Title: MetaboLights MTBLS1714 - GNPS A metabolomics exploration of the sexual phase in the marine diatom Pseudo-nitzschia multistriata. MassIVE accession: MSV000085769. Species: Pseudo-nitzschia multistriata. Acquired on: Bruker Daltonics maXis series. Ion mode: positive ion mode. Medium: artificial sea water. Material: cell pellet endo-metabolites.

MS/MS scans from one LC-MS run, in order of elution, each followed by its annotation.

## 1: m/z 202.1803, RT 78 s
62.0603 6 "C2H8NO+ loss of C9H16O"
84.0807 8 "C5H10N+ tetrahydropyridinium (piperidine type)"
85.0649 5 "C5H9O+ loss of C6H15NO"
102.0914 59 "C5H12NO+ loss of C6H12O"
103.0947 4
123.1169 3 "C9H15+ loss of C2H9NO2"
146.1176 2 "C7H16NO2+ loss of C4H8"
202.1803 100 "C11H24NO2+ precursor"
What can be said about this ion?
4-Hydroxy-1-(2-hydroxyethyl)-2,2,6,6-tetramethylpiperidine, C11H23NO2, [M+H]+, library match (level 2). SMILES CC1(C)CC(O)CC(C)(C)N1CCO

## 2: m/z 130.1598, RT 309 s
74.0963 22 "C4H12N+ loss of C4H8"
78.9969 5
84.9594 6
130.1595 100 "C8H20N+ precursor"
Identity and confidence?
Composition C8H20N+; not identified further. Estimated probability 0.95.

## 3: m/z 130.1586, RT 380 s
57.0696 1 "C4H9+ loss of C4H11N"
74.0965 22 "C4H12N+ loss of C4H8"
88.9818 2
130.1591 100 "C8H20N+ precursor"
What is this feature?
Composition C8H20N+; not identified further. Likely class: Organonitrogen compounds. Estimated probability 0.92.

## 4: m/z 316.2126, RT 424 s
81.0700 9 "C6H9+"
84.0808 15 "C5H10N+"
102.0915 100 "C5H12NO+"
103.0945 5
123.1172 19 "C9H15+ loss of C7H15NO5"
128.1082 4
133.0502 4
316.2130 43 "C16H30NO5+ precursor"
Identity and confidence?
Likely formula C16H29NO5 ([M+H]+, ion C16H30NO5+). Likely class: Fatty Acyls. Estimated probability 0.91.
Possible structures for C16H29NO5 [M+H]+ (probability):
COC(=O)CCC(=O)OCCN1C(C)(C)CC(O)CC1(C)C (6%)
CC1(C)CC(OC(=O)CCCC(=O)O)CC(C)(C)N1CCO (in silico) (3%)
COC(=O)CCC(=O)OC1CC(C)(C)N(CCO)C(C)(C)C1 (in silico) (3%)
none of these (88%)

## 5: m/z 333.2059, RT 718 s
67.0541 12 "C5H7+"
81.0697 4 "C6H9+"
83.0859 4
91.0544 7 "C7H7+"
107.0861 5 "C8H11+"
109.1013 100 "C8H13+"
110.1049 8
127.1117 8 "C8H15O+"
135.0811 10 "C9H11O+ loss of C11H18O3"
163.0753 12 "C10H11O2+ loss of C10H18O2"
What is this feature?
Composition C20H29O4+; not identified further. Estimated probability 1.00.

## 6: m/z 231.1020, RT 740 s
115.0540 8 "C9H7+ loss of C5H8O3"
141.0704 11 "C11H9+ loss of C3H6O3"
142.0773 6
152.0626 6
153.0696 10 "C12H9+ loss of C2H6O3"
154.0771 3
169.0654 4
170.0723 12 "C12H10O+•"
185.0965 100 "C13H13O+ loss of CH2O2"
186.1000 16
What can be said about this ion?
Likely formula C14H14O3 ([M+H]+, ion C14H15O3+). Likely class: Naphthalenes. Estimated probability 1.00.

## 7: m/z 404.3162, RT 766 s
91.0543 6 "C7H7+"
105.0698 9 "C8H9+"
119.0489 15 "C8H7O+"
128.1438 9 "C8H18N+"
133.1012 7 "C10H13+"
159.1170 10 "C12H15+"
261.2453 11 "C18H31N+•"
344.2950 27 "C23H38NO+ loss of C2H4O2"
345.2988 6
404.3159 100 "C25H42NO3+ precursor"
Identity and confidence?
Likely formula C25H41NO3 ([M+H]+, ion C25H42NO3+). Estimated probability 0.86.

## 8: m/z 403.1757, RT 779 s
69.0333 7 "C4H5O+"
91.0543 20 "C7H7+"
93.0703 8 "C7H9+"
105.0700 26 "C8H9+"
119.0494 100 "C8H7O+"
120.0529 7
121.0648 11 "C8H9O+"
129.0551 8 "C6H9O3+"
147.0655 6 "C6H11O4+"
265.1074 6 "C14H17O5+ loss of C8H10O2"
Identity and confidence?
Likely formula C22H26O7 ([M+H]+, ion C22H27O7+). Likely class: Benzene and substituted derivatives. Estimated probability 0.95.
Possible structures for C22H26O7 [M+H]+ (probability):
Cc1ccc(C2OC3COC(c4ccc(CO)cc4)OC3C(C(O)CO)O2)cc1 (in silico) (6%)
Cc1ccc(C2OCC3OC(c4ccc(CO)cc4)OC(C(O)CO)C3O2)cc1 (in silico) (4%)
Cc1ccc(C(=O)OCC(O)C(O)C(O)C2COC(c3ccc(C)cc3)O2)cc1 (in silico) (4%)
none of these (86%)

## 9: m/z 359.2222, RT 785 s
67.0543 9 "C5H7+"
83.0854 4
105.0700 5 "C8H9+"
109.1014 100 "C8H13+"
110.1047 9
127.1120 9 "C8H15O+"
133.1017 5 "C10H13+"
143.0860 4 "C11H11+"
161.0963 11 "C11H13O+ loss of C11H18O3"
189.0911 18 "C12H13O2+ loss of C10H18O2"
Annotation?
Composition C22H31O4+; not identified further. Estimated probability 1.00.

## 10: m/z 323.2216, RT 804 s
79.0542 53 "C6H7+"
91.0542 80 "C7H7+"
93.0700 44 "C7H9+"
105.0698 54 "C8H9+"
119.0856 36 "C9H11+"
121.1013 47 "C9H13+"
133.1012 82 "C10H13+ loss of C9H18O4"
147.1169 56 "C11H15+ loss of C8H16O4"
213.1637 80 "C16H21+ loss of C3H10O4"
231.1743 100 "C16H23O+ loss of C3H8O3"
What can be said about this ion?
Composition C19H31O4+; not identified further. Estimated probability 1.00.

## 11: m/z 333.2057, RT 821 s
91.0545 19 "C7H7+"
105.0701 26 "C8H9+"
109.0650 24 "C7H9O+"
119.0857 17 "C9H11+"
125.0962 15 "C8H13O+"
149.0963 100 "C10H13O+ loss of C10H16O3"
189.1275 25 "C13H17O+ loss of C7H12O3"
197.1328 25 "C15H17+ loss of C5H12O4"
211.1486 18 "C16H19+ loss of C4H10O4"
255.1745 35 "C18H23O+ loss of C2H6O3"
Which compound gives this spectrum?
Composition C20H29O4+; not identified further. Estimated probability 1.00.

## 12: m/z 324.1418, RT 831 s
79.0542 6 "C6H7+"
81.0698 23 "C6H9+"
115.0388 10 "C5H7O3+"
123.1169 55 "C9H15+"
155.0317 100 "C5H8NaO4+ loss of C9H15NO2"
156.0347 6
277.1412 79
278.1448 12
279.1209 7 "C13H20NaO5+ loss of CH3NO"
324.1423 8 "C14H23NNaO6+ precursor"
Annotation?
Likely formula C14H23NO6 ([M+Na]+, ion C14H23NNaO6+). Likely class: Fatty Acyls. Estimated probability 0.97.

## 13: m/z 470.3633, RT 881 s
130.1590 4 "C8H20N+"
131.0863 4 "C10H11+"
142.0778 5 "C11H10+•"
143.0855 8 "C11H11+"
157.1013 6 "C12H13+"
198.1858 11 "C12H24NO+"
215.1440 6 "C15H19O+"
273.2448 4 "C19H31N+•"
410.3427 7 "C28H44NO+ loss of C2H4O2"
470.3636 100 "C30H48NO3+ precursor"
What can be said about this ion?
Composition C30H48NO3+; not identified further. Estimated probability 0.97.

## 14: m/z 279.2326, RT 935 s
67.0543 85 "C5H7+"
79.0543 20 "C6H7+"
81.0700 100 "C6H9+ loss of C12H22O2"
95.0857 99 "C7H11+ loss of C11H20O2"
109.1013 31 "C8H13+ loss of C10H18O2"
123.1172 20 "C9H15+ loss of C9H16O2"
131.0859 11 "C10H11+ loss of C8H20O2"
137.1326 20 "C10H17+ loss of C8H14O2"
173.1332 10
279.2327 13 "C18H31O2+ precursor"
Best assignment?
Composition C18H31O2+; not identified further. Likely class: Fatty Acyls. Estimated probability 1.00.

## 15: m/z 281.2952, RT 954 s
84.0681 7
97.0760 19 "C5H9N2+ loss of C13H28"
111.0916 3 "C6H11N2+ loss of C12H26"
281.2953 100 "C18H37N2+ precursor"
What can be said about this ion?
Likely formula C18H36N2 ([M+H]+, ion C18H37N2+). Estimated probability 0.99.
Possible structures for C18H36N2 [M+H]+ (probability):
2-pentadecyl-4,5-dihydro-1H-imidazole, CCCCCCCCCCCCCCCC1=NCCN1 (48%)
none of these (52%)

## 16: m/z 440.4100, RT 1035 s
81.0700 4 "C6H9+"
84.0808 5 "C5H10N+"
85.0648 7 "C5H9O+"
102.0915 10 "C5H12NO+"
283.2636 22 "C18H35O2+ loss of C9H19NO"
284.2671 5
300.2903 17 "C18H38NO2+ loss of C9H16O"
340.3216 69 "C21H42NO2+ loss of C6H12O"
341.3251 17
440.4105 100 "C27H54NO3+ precursor"
What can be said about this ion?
Likely formula C27H53NO3 ([M+H]+, ion C27H54NO3+). Likely class: Fatty Acyls. Estimated probability 0.95.
Possible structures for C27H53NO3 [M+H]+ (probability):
CCCCCCCCCCCCCCCC(=O)OCCN1C(C)(C)CC(O)CC1(C)C (in silico) (20%)
none of these (80%)

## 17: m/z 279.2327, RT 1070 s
67.0544 74 "C5H7+"
79.0544 20 "C6H7+"
81.0701 100 "C6H9+ loss of C12H22O2"
93.0702 9 "C7H9+ loss of C11H22O2"
95.0859 86 "C7H11+ loss of C11H20O2"
109.1017 75 "C8H13+ loss of C10H18O2"
121.1016 9 "C9H13+ loss of C9H18O2"
123.1173 46 "C9H15+ loss of C9H16O2"
137.1329 17 "C10H17+ loss of C8H14O2"
279.2329 27 "C18H31O2+ precursor"
Best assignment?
Composition C18H31O2+; not identified further. Likely class: Fatty Acyls. Estimated probability 1.00.

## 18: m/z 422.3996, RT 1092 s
84.0812 6 "C5H10N+"
102.0916 9 "C5H12NO+"
283.2635 16 "C18H35O2+ loss of C9H17N"
340.3218 100 "C21H42NO2+ loss of C6H10"
341.3257 20
422.3983 4 "C27H52NO2+ precursor"
Best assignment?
Composition C27H52NO2+; not identified further. Estimated probability 0.96.

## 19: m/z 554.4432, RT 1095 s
81.0699 12 "C6H9+"
84.0807 8 "C5H10N+"
102.0918 17 "C5H12NO+"
115.0391 5 "C5H7O3+"
123.1175 12 "C9H15+"
283.2647 17 "C18H35O2+"
299.1964 14
340.3220 100 "C21H42NO2+"
341.3253 24
554.4420 52 "C32H60NO6+ precursor"
What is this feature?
Composition C32H60NO6+; not identified further. Likely class: Fatty Acyls. Estimated probability 0.96.

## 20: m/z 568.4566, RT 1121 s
81.0698 18 "C6H9+"
84.0808 7 "C5H10N+"
102.0915 28 "C5H12NO+"
123.1167 20 "C9H15+"
311.2940 17 "C20H39O2+"
340.3215 5 "C21H42NO2+"
368.3519 100 "C23H46NO2+"
369.3557 22
394.3671 5 "C25H48NO2+ loss of C8H14O4"
568.4565 75 "C33H62NO6+ precursor"
Best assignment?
Likely formula C33H61NO6 ([M+H]+, ion C33H62NO6+). Likely class: Fatty Acyls. Estimated probability 0.95.
Possible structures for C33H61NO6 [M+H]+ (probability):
CCCCCCCCCCCCCCCCCC(=O)OCCN1C(C)(C)CC(OC(=O)CCC(=O)O)CC1(C)C (in silico) (22%)
none of these (78%)

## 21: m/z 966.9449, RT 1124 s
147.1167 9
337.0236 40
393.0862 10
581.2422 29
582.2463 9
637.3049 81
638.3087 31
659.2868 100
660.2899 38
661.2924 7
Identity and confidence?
No confident match or formula.

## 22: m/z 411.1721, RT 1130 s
77.0388 8 "C6H5+"
79.0541 8 "C6H7+"
103.0543 7 "C8H7+"
105.0697 16 "C8H9+"
165.0700 7 "C13H9+"
178.0788 10 "C14H10+•"
179.0855 25 "C14H11+"
194.1081 5
411.1720 100 "C24H28O4P+ precursor"
What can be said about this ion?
Likely formula C24H27O4P ([M+H]+, ion C24H28O4P+). Likely class: Organic phosphoric acids and derivatives. Estimated probability 0.96.
Possible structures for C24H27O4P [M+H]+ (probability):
tris(3,5-dimethylphenyl) phosphate, Cc1cc(C)cc(OP(=O)(Oc2cc(C)cc(C)c2)Oc2cc(C)cc(C)c2)c1 (27%)
tris(2,4-dimethylphenyl) phosphate, Cc1ccc(OP(=O)(Oc2ccc(C)cc2C)Oc2ccc(C)cc2C)c(C)c1 (19%)
tris(3,4-dimethylphenyl) phosphate, Cc1ccc(OP(=O)(Oc2ccc(C)c(C)c2)Oc2ccc(C)c(C)c2)cc1C (9%)
tris(2,6-dimethylphenyl) phosphate, Cc1cccc(C)c1OP(=O)(Oc1c(C)cccc1C)Oc1c(C)cccc1C (8%)
tris(2,5-dimethylphenyl) phosphate, Cc1ccc(C)c(OP(=O)(Oc2cc(C)ccc2C)Oc2cc(C)ccc2C)c1 (6%)
none of these (31%)

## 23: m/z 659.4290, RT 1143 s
67.0543 13 "C5H7+"
91.0544 11
105.0702 14 "C8H9+"
109.1016 100 "C8H13+"
119.0859 19 "C9H11+"
135.0809 13 "C9H11O+"
147.0809 12 "C10H11O+"
149.0967 14 "C10H13O+"
157.1017 14 "C12H13+"
213.1281 11 "C15H17O+"
Identity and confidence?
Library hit: Fucoxanthin; C42H58O6; [M+H]+; CC(=O)OC1CC(C)(C)C(=C=CC(C)=CC=CC(C)=CC=CC=C(C)C=CC=C(C)C(=O)CC23OC2(C)CC(O)CC3(C)C)C(C)(O)C1. Compound class: Lipids and lipid-like molecules / Prenol lipids.

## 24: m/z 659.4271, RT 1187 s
67.0542 13 "C5H7+"
91.0544 13 "C7H7+"
105.0700 15 "C8H9+"
107.0857 12 "C8H11+"
109.1014 100 "C8H13+"
119.0855 20 "C9H11+"
121.1012 13 "C9H13+"
135.0807 13 "C9H11O+"
143.0858 13 "C11H11+"
149.0967 17 "C10H13O+"
Annotation?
[M+H]+ of Fucoxanthin (C42H58O6); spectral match. CC(=O)OC1CC(C)(C)C(=C=CC(C)=CC=CC(C)=CC=CC=C(C)C=CC=C(C)C(=O)CC23OC2(C)CC(O)CC3(C)C)C(C)(O)C1. Belongs to Lipids and lipid-like molecules / Prenol lipids.

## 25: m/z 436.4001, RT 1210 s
71.0858 11 "C5H11+"
85.1015 10 "C6H13+"
89.0598 79
133.0861 63
177.1125 25
195.1232 99 "C8H19O5+"
196.1268 10
257.2485 11
363.3110 100 "C20H43O5+ loss of C4H11N"
364.3143 22
Best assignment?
Likely formula C24H50O5 ([M+NH4]+, ion C24H54NO5+). Likely class: Organooxygen compounds. Estimated probability 0.98.

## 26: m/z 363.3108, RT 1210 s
71.0854 16 "C5H11+"
85.1012 14 "C6H13+"
89.0599 100
90.9767 6
99.1173 6 "C7H15+"
107.0702 7 "C4H11O3+"
113.1327 7 "C8H17+"
133.0864 38
177.1131 5
195.1235 16 "C8H19O5+ loss of C12H24"
Best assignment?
Composition C20H43O5+; not identified further. Likely class: Organooxygen compounds. Estimated probability 1.00.

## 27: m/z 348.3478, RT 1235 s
71.0856 11 "C5H11+"
85.1014 7 "C6H13+"
89.0600 46
99.1172 7 "C7H15+"
107.0707 100 "C4H11O3+"
108.0737 3
113.1327 5 "C8H17+"
169.1953 4
275.2588 26 "C16H35O3+ loss of C4H11N"
276.2625 6
Which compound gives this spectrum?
Likely formula C20H42O3 ([M+NH4]+, ion C20H46NO3+). Likely class: Organooxygen compounds. Estimated probability 0.90.

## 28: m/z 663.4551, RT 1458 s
251.0476 23
327.0788 100 "C18H16O4P+"
328.0829 16
495.2665 49 "C30H40O4P+ loss of C12H24"
496.2718 18
551.3299 88 "C34H48O4P+ loss of C8H16"
552.3335 29
607.3922 71 "C38H56O4P+ loss of C4H8"
608.3958 34
663.4603 24 "C42H64O4P+ precursor"
What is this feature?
Formula C42H63O4P, ion [M+H]+. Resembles Tris(2,4-di-tert-butylphenyl)phosphate (CC(C)(C)c1ccc(OP(=O)(Oc2ccc(C(C)(C)C)cc2C(C)(C)C)Oc2ccc(C(C)(C)C)cc2C(C)(C)C)c(C(C)(C)C)c1) but not peak for peak; possibly an isomer. Belongs to Organic acids and derivatives / Organic phosphoric acids and derivatives.
